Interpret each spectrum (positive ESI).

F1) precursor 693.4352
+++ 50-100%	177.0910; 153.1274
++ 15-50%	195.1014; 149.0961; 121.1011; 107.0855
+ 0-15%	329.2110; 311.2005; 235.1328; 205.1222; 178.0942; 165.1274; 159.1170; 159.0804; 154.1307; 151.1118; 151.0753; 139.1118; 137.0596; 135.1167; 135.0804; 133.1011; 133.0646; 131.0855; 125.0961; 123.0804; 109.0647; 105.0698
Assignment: Ion formula C42H61O8+; adduct and structure open. Observed at 410 s.
Peaks: 105.0698 C8H9+ | 107.0855 C8H11+ | 109.0647 C7H9O+ | 121.1011 C9H13+ | 123.0804 C8H11O+ | 125.0961 C8H13O+ | 131.0855 C10H11+ | 133.0646 C9H9O+ | 133.1011 C10H13+ | 135.0804 C9H11O+ | 135.1167 C10H15+ | 149.0961 C10H13O+ | 151.1118 C10H15O+ | 153.1274 C10H17O+ | 159.0804 C11H11O+ | 159.1170 C12H15+ | 165.1274 C11H17O+ | 177.0910 C11H13O2+ | 195.1014 C11H15O3+ | 205.1222 C13H17O2+ | 235.1328 C14H19O3+ | 311.2005 C21H27O2+ | 329.2110 C21H29O3+

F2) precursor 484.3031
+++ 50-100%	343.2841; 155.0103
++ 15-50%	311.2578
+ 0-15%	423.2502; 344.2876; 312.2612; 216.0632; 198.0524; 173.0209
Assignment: Ion formula C22H47NO8P+; adduct and structure open. Class: Glycerophospholipids. Observed at 421 s.
Peaks: 155.0103 C3H8O5P+ | 173.0209 C3H10O6P+ | 311.2578 C19H35O3+ loss of C3H12NO5P | 343.2841 C20H39O4+ loss of C2H8NO4P | 423.2502 C20H40O7P+ loss of C2H7NO

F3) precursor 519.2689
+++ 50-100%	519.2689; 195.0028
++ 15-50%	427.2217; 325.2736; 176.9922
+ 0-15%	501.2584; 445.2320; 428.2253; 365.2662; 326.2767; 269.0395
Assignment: C23H45NaO9P+; most likely C23H45O9P as [M+Na]+. No structure assigned. Class: Glycerophospholipids. Observed at 446 s.
Peaks: 176.9922 C3H7NaO5P+ | 195.0028 C3H9NaO6P+ | 269.0395 C6H15NaO8P+ | 325.2736 C20H37O3+ loss of C3H8NaO6P | 365.2662 C20H38NaO4+ loss of C3H7O5P | 427.2217 C20H37NaO6P+ loss of C3H8O3 | 445.2320 C20H39NaO7P+ loss of C3H6O2 | 501.2584 C23H43NaO8P+ loss of H2O | 519.2689 C23H45NaO9P+ precursor

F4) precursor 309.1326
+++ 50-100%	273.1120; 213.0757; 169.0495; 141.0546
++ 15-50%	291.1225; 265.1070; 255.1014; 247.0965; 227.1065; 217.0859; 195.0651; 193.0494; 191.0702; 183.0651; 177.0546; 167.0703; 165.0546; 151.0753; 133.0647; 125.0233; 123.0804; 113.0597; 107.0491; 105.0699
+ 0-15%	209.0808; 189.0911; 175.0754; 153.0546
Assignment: Tentative composition C16H21O6+. Observed at 319 s.
Peaks: 105.0699 C8H9+ | 107.0491 C7H7O+ | 113.0597 C6H9O2+ loss of C10H12O4 | 123.0804 C8H11O+ loss of C8H10O5 | 125.0233 C6H5O3+ loss of C10H16O3 | 133.0647 C9H9O+ loss of C7H12O5 | 141.0546 C7H9O3+ loss of C9H12O3 | 151.0753 C9H11O2+ loss of C7H10O4 | 153.0546 C8H9O3+ loss of C8H12O3 | 165.0546 C9H9O3+ loss of C7H12O3 | 167.0703 C9H11O3+ loss of C7H10O3 | 169.0495 C8H9O4+ loss of C8H12O2 | 175.0754 C11H11O2+ loss of C5H10O4 | 177.0546 C10H9O3+ loss of C6H12O3 | 183.0651 C9H11O4+ loss of C7H10O2 | 189.0911 C12H13O2+ loss of C4H8O4 | 191.0702 C11H11O3+ loss of C5H10O3 | 193.0494 C10H9O4+ loss of C6H12O2 | 195.0651 C10H11O4+ loss of C6H10O2 | 209.0808 C11H13O4+ loss of C5H8O2 | 213.0757 C10H13O5+ loss of C6H8O | 217.0859 C13H13O3+ loss of C3H8O3 | 227.1065 C15H15O2+ loss of CH6O4 | 247.0965 C14H15O4+ loss of C2H6O2 | 255.1014 C16H15O3+ loss of 3 H2O | 265.1070 C14H17O5+ loss of C2H4O | 273.1120 C16H17O4+ loss of 2 H2O | 291.1225 C16H19O5+ loss of H2O

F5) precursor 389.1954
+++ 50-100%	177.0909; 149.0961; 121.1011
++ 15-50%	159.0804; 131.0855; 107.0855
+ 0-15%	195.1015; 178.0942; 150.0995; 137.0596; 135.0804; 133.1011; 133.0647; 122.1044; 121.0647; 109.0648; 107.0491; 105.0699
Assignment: Ion formula C22H29O6+; adduct and structure open. Observed at 413 s.
Peaks: 105.0699 C8H9+ | 107.0491 C7H7O+ | 107.0855 C8H11+ | 121.0647 C8H9O+ | 121.1011 C9H13+ | 131.0855 C10H11+ | 133.0647 C9H9O+ | 135.0804 C9H11O+ | 149.0961 C10H13O+ | 159.0804 C11H11O+ | 177.0909 C11H13O2+

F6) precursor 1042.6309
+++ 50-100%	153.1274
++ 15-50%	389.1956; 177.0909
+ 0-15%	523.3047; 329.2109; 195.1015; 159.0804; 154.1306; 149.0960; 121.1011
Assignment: [M+NH4]+ of C54H88O18. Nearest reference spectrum Elaiophylin, CCC1C(C)OC(O)(C(C)C(O)C(C)C2OC(=O)C=CC=CC(C)C(C(C)C(O)C(C)C3(O)CC(OC4CC(O)C(O)C(C)O4)C(CC)C(C)O3)OC(=O)C=CC=CC2C)CC1OC1CC(O)C(O)C(C)O1; the fit is partial, so an isomer is as likely. Class: Phenylpropanoids and polyketides > Macrolides and analogues. Observed at 438 s.
Peaks: 121.1011 C9H13+ | 149.0960 C10H13O+ | 153.1274 C10H17O+ | 159.0804 C11H11O+ | 177.0909 C11H13O2+ | 195.1015 C11H15O3+ | 329.2109 C21H29O3+ | 389.1956 C22H29O6+

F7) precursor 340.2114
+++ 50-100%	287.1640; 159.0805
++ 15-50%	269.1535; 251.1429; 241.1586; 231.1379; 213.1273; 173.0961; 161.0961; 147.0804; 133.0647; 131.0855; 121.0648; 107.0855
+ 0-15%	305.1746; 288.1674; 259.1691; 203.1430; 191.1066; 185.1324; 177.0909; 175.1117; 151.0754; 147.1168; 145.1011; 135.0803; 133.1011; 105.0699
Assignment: C18H30NO5+; most likely C18H26O5 as [M+NH4]+. No structure assigned. Observed at 329 s.
Peaks: 105.0699 C8H9+ | 107.0855 C8H11+ | 121.0648 C8H9O+ | 131.0855 C10H11+ | 133.0647 C9H9O+ | 133.1011 C10H13+ | 135.0803 C9H11O+ | 145.1011 C11H13+ loss of C7H17NO5 | 147.0804 C10H11O+ loss of C8H19NO4 | 147.1168 C11H15+ loss of C7H15NO5 | 151.0754 C9H11O2+ loss of C9H19NO3 | 159.0805 C11H11O+ loss of C7H19NO4 | 161.0961 C11H13O+ loss of C7H17NO4 | 173.0961 C12H13O+ loss of C6H17NO4 | 175.1117 C12H15O+ loss of C6H15NO4 | 177.0909 C11H13O2+ loss of C7H17NO3 | 185.1324 C14H17+ loss of C4H13NO5 | 191.1066 C12H15O2+ loss of C6H15NO3 | 203.1430 C14H19O+ loss of C4H11NO4 | 213.1273 C15H17O+ loss of C3H13NO4 | 231.1379 C15H19O2+ loss of C3H11NO3 | 241.1586 C17H21O+ loss of CH9NO4 | 251.1429 C18H19O+ loss of H11NO4 | 259.1691 C17H23O2+ loss of CH7NO3 | 269.1535 C18H21O2+ loss of H9NO3 | 287.1640 C18H23O3+ loss of 2 H2O + NH3 | 305.1746 C18H25O4+ loss of H2O + NH3

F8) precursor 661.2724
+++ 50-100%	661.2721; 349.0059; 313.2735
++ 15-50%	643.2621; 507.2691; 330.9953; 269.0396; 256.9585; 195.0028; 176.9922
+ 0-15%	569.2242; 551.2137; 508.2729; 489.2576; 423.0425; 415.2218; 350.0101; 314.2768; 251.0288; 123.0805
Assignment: Unassigned. Observed at 448 s.

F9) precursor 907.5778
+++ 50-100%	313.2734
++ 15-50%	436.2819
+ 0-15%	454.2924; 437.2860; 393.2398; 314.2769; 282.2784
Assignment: Ion formula C42H89N2O14P2+; adduct and structure open. Class: Glycerophospholipids. Observed at 433 s.
Peaks: 313.2734 C19H37O3+ | 393.2398 C19H38O6P+ | 436.2819 C21H43NO6P+ | 454.2924 C21H45NO7P+

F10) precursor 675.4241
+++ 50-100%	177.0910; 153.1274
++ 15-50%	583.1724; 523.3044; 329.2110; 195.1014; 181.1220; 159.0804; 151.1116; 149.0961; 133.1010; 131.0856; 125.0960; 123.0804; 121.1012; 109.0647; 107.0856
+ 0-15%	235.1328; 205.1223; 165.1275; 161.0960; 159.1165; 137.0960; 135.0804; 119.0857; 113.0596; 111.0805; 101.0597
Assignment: Ion formula C42H59O7+; adduct and structure open. This ion alone may not settle the call. Observed at 419 s.
Peaks: 101.0597 C5H9O2+ | 107.0856 C8H11+ | 109.0647 C7H9O+ | 111.0805 C7H11O+ | 113.0596 C6H9O2+ | 119.0857 C9H11+ | 121.1012 C9H13+ | 123.0804 C8H11O+ | 125.0960 C8H13O+ | 131.0856 C10H11+ | 133.1010 C10H13+ | 135.0804 C9H11O+ | 137.0960 C9H13O+ | 149.0961 C10H13O+ | 151.1116 C10H15O+ | 153.1274 C10H17O+ | 159.0804 C11H11O+ | 159.1165 C12H15+ | 161.0960 C11H13O+ | 165.1275 C11H17O+ | 177.0910 C11H13O2+ | 181.1220 C11H17O2+ | 195.1014 C11H15O3+ | 205.1223 C13H17O2+ | 235.1328 C14H19O3+ | 329.2110 C21H29O3+ | 523.3044 C32H43O6+ loss of C10H16O

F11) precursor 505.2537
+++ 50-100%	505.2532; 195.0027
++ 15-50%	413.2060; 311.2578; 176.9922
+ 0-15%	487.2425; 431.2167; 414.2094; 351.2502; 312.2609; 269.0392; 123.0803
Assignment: [M+Na]+ of LPG 16:1, C22H43O9P. Observed at 429 s.
Peaks: 123.0803 C8H11O+ | 176.9922 C3H7NaO5P+ | 195.0027 C3H9NaO6P+ | 311.2578 C19H35O3+ loss of C3H8NaO6P | 351.2502 C19H36NaO4+ loss of C3H7O5P | 413.2060 C19H35NaO6P+ loss of C3H8O3 | 431.2167 C19H37NaO7P+ loss of C3H6O2 | 487.2425 C22H41NaO8P+ loss of H2O | 505.2532 C22H43NaO9P+ precursor

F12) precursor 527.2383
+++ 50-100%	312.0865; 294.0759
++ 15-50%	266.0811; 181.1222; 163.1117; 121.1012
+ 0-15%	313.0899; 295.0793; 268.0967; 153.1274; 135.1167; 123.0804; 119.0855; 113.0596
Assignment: C28H35N2O8+; most likely C28H31NO8 as [M+NH4]+. No structure assigned. Observed at 324 s.
Peaks: 113.0596 C6H9O2+ | 121.1012 C9H13+ | 123.0804 C8H11O+ | 153.1274 C10H17O+ | 163.1117 C11H15O+ | 181.1222 C11H17O2+ | 266.0811 C16H12NO3+ | 268.0967 C16H14NO3+ | 294.0759 C17H12NO4+ | 312.0865 C17H14NO5+

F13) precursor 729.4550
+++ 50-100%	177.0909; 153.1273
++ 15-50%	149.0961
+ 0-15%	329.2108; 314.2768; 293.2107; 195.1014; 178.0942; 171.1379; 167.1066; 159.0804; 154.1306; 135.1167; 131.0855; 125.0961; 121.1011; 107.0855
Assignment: Ion formula C42H65O10+; adduct and structure open. Observed at 423 s.
Peaks: 107.0855 C8H11+ | 121.1011 C9H13+ | 125.0961 C8H13O+ | 131.0855 C10H11+ | 149.0961 C10H13O+ | 153.1273 C10H17O+ | 159.0804 C11H11O+ | 171.1379 C10H19O2+ | 177.0909 C11H13O2+ | 195.1014 C11H15O3+

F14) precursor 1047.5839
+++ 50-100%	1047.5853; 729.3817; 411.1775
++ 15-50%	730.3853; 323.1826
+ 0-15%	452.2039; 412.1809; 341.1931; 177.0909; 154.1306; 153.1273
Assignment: [M+Na]+ of Elaiophylin (C54H88O18); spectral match. CCC1C(C)OC(O)(C(C)C(O)C(C)C2OC(=O)C=CC=CC(C)C(C(C)C(O)C(C)C3(O)CC(OC4CC(O)C(O)C(C)O4)C(CC)C(C)O3)OC(=O)C=CC=CC2C)CC1OC1CC(O)C(O)C(C)O1. Class: Phenylpropanoids and polyketides > Macrolides and analogues. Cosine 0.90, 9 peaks. Observed at 410 s.
Peaks: 323.1826 C16H28NaO5+ | 341.1931 C16H30NaO6+ | 411.1775 C22H28NaO6+ | 1047.5853 C54H88NaO18+ precursor

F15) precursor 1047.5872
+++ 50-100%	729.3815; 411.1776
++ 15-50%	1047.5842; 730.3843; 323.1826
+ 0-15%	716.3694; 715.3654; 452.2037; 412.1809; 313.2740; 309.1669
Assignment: C54H88O18, [M+Na]+: Elaiophylin or an isomer (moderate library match). CCC1C(C)OC(O)(C(C)C(O)C(C)C2OC(=O)C=CC=CC(C)C(C(C)C(O)C(C)C3(O)CC(OC4CC(O)C(O)C(C)O4)C(CC)C(C)O3)OC(=O)C=CC=CC2C)CC1OC1CC(O)C(O)C(C)O1. Class: Phenylpropanoids and polyketides / Macrolides and analogues. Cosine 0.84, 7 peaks. Observed at 455 s.
Peaks: 323.1826 C16H28NaO5+ | 411.1776 C22H28NaO6+ | 1047.5842 C54H88NaO18+ precursor

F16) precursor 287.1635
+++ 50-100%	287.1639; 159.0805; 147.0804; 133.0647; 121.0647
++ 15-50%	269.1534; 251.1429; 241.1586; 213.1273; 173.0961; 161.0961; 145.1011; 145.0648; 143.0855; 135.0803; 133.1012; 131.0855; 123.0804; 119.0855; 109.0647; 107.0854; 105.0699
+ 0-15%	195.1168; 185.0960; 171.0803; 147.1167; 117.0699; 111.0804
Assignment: Ion formula C18H23O3+; adduct and structure open. Observed at 329 s.
Peaks: 105.0699 C8H9+ loss of C10H14O3 | 107.0854 C8H11+ loss of C10H12O3 | 109.0647 C7H9O+ loss of C11H14O2 | 111.0804 C7H11O+ loss of C11H12O2 | 117.0699 C9H9+ loss of C9H14O3 | 119.0855 C9H11+ loss of C9H12O3 | 121.0647 C8H9O+ loss of C10H14O2 | 123.0804 C8H11O+ loss of C10H12O2 | 131.0855 C10H11+ loss of C8H12O3 | 133.0647 C9H9O+ loss of C9H14O2 | 133.1012 C10H13+ loss of C8H10O3 | 135.0803 C9H11O+ loss of C9H12O2 | 143.0855 C11H11+ loss of C7H12O3 | 145.0648 C10H9O+ loss of C8H14O2 | 145.1011 C11H13+ loss of C7H10O3 | 147.0804 C10H11O+ loss of C8H12O2 | 147.1167 C11H15+ loss of C7H8O3 | 159.0805 C11H11O+ loss of C7H12O2 | 161.0961 C11H13O+ loss of C7H10O2 | 171.0803 C12H11O+ loss of C6H12O2 | 173.0961 C12H13O+ loss of C6H10O2 | 185.0960 C13H13O+ loss of C5H10O2 | 195.1168 C15H15+ loss of C3H8O3 | 213.1273 C15H17O+ loss of C3H6O2 | 241.1586 C17H21O+ loss of CH2O2 | 251.1429 C18H19O+ loss of 2 H2O | 269.1534 C18H21O2+ loss of H2O | 287.1639 C18H23O3+ precursor

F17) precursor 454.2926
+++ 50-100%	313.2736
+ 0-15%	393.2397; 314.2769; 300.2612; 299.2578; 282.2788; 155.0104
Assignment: LPE 16:0, C21H44NO7P, [M+H]+; lysophosphatidylethanolamine by its class-specific fragments. Observed at 438 s.
Peaks: 155.0104 C3H8O5P+ | 282.2788 C18H36NO+ loss of C3H9O6P | 299.2578 C18H35O3+ loss of C3H10NO4P | 313.2736 C19H37O3+ loss of C2H8NO4P

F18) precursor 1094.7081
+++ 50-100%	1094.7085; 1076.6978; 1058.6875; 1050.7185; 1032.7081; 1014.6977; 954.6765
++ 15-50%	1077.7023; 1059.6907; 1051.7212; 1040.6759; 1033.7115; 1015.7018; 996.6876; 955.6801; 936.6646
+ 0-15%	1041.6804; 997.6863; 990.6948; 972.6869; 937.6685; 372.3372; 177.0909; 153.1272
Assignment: C58H100N3O16+; most likely C58H99N3O16 as [M+H]+. No structure assigned. Observed at 419 s.
Peaks: 153.1272 C10H17O+ | 177.0909 C11H13O2+ | 372.3372 C24H42N3+ | 954.6765 C55H92N3O10+ loss of C3H8O6 | 972.6869 C55H94N3O11+ loss of C3H6O5 | 996.6876 C57H94N3O11+ loss of CH6O5 | 1014.6977 C57H96N3O12+ loss of CH4O4 | 1032.7081 C57H98N3O13+ loss of CH2O3 | 1040.6759 C58H94N3O13+ loss of 3 H2O | 1050.7185 C57H100N3O14+ loss of CO2 | 1058.6875 C58H96N3O14+ loss of 2 H2O | 1076.6978 C58H98N3O15+ loss of H2O | 1094.7085 C58H100N3O16+ precursor

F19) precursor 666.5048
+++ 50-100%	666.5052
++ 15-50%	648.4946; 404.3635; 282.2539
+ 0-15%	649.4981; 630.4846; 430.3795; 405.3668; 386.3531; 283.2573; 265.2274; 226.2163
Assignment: Formula only (level 4): ion C37H68N3O7+; adduct uncertain. Observed at 325 s.
Peaks: 265.2274 C16H29N2O+ | 282.2539 C16H32N3O+ | 404.3635 C25H46N3O+ | 630.4846 C37H64N3O5+ loss of 2 H2O | 648.4946 C37H66N3O6+ loss of H2O | 666.5052 C37H68N3O7+ precursor

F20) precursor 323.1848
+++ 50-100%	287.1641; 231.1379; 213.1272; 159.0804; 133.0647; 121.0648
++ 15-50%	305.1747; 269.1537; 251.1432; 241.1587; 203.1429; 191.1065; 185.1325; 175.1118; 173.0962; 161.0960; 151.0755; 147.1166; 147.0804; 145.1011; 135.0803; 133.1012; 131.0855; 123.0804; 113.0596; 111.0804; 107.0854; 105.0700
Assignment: Ion formula C18H27O5+; adduct and structure open. Observed at 330 s.
Peaks: 105.0700 C8H9+ | 107.0854 C8H11+ | 111.0804 C7H11O+ | 113.0596 C6H9O2+ | 121.0648 C8H9O+ | 123.0804 C8H11O+ | 131.0855 C10H11+ loss of C8H16O5 | 133.0647 C9H9O+ loss of C9H18O4 | 133.1012 C10H13+ loss of C8H14O5 | 135.0803 C9H11O+ loss of C9H16O4 | 145.1011 C11H13+ loss of C7H14O5 | 147.0804 C10H11O+ loss of C8H16O4 | 147.1166 C11H15+ loss of C7H12O5 | 151.0755 C9H11O2+ loss of C9H16O3 | 159.0804 C11H11O+ loss of C7H16O4 | 161.0960 C11H13O+ loss of C7H14O4 | 173.0962 C12H13O+ loss of C6H14O4 | 175.1118 C12H15O+ loss of C6H12O4 | 185.1325 C14H17+ loss of C4H10O5 | 191.1065 C12H15O2+ loss of C6H12O3 | 203.1429 C14H19O+ loss of C4H8O4 | 213.1272 C15H17O+ loss of C3H10O4 | 231.1379 C15H19O2+ loss of C3H8O3 | 241.1587 C17H21O+ loss of CH6O4 | 251.1432 C18H19O+ loss of H8O4 | 269.1537 C18H21O2+ loss of 3 H2O | 287.1641 C18H23O3+ loss of 2 H2O | 305.1747 C18H25O4+ loss of H2O

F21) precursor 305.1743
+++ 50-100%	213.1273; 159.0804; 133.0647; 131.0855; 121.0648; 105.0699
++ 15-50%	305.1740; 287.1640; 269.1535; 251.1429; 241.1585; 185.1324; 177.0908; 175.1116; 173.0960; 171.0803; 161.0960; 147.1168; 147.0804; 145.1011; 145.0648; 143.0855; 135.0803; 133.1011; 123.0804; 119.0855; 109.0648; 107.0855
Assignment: Ion formula C18H25O4+; adduct and structure open. Observed at 329 s.
Peaks: 105.0699 C8H9+ | 107.0855 C8H11+ loss of C10H14O4 | 109.0648 C7H9O+ loss of C11H16O3 | 119.0855 C9H11+ loss of C9H14O4 | 121.0648 C8H9O+ loss of C10H16O3 | 123.0804 C8H11O+ loss of C10H14O3 | 131.0855 C10H11+ loss of C8H14O4 | 133.0647 C9H9O+ loss of C9H16O3 | 133.1011 C10H13+ loss of C8H12O4 | 135.0803 C9H11O+ loss of C9H14O3 | 143.0855 C11H11+ loss of C7H14O4 | 145.0648 C10H9O+ loss of C8H16O3 | 145.1011 C11H13+ loss of C7H12O4 | 147.0804 C10H11O+ loss of C8H14O3 | 147.1168 C11H15+ loss of C7H10O4 | 159.0804 C11H11O+ loss of C7H14O3 | 161.0960 C11H13O+ loss of C7H12O3 | 171.0803 C12H11O+ loss of C6H14O3 | 173.0960 C12H13O+ loss of C6H12O3 | 175.1116 C12H15O+ loss of C6H10O3 | 177.0908 C11H13O2+ loss of C7H12O2 | 185.1324 C14H17+ loss of C4H8O4 | 213.1273 C15H17O+ loss of C3H8O3 | 241.1585 C17H21O+ loss of CH2O2 + H2O | 251.1429 C18H19O+ loss of 3 H2O | 269.1535 C18H21O2+ loss of 2 H2O | 287.1640 C18H23O3+ loss of H2O | 305.1740 C18H25O4+ precursor

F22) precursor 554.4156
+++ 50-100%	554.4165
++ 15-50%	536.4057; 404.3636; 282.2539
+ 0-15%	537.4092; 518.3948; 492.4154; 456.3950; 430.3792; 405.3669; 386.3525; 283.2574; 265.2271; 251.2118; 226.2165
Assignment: Best formula C30H55N3O6 as [M+H]+; not identified further. Observed at 323 s.
Peaks: 226.2165 C14H28NO+ | 265.2271 C16H29N2O+ | 282.2539 C16H32N3O+ | 386.3525 C25H44N3+ loss of C5H12O6 | 404.3636 C25H46N3O+ loss of C5H10O5 | 430.3792 C27H48N3O+ loss of C3H8O5 | 456.3950 C29H50N3O+ loss of CH6O5 | 492.4154 C29H54N3O3+ loss of CH2O3 | 536.4057 C30H54N3O5+ loss of H2O | 554.4165 C30H56N3O6+ precursor

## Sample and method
Sample origin: Streptomyces sp.
MS platform: Q Exactive
Material: culture extract
Medium: ISP-2 agar
Method: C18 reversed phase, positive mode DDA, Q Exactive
Time: 14 days
Extract: methanol
Study: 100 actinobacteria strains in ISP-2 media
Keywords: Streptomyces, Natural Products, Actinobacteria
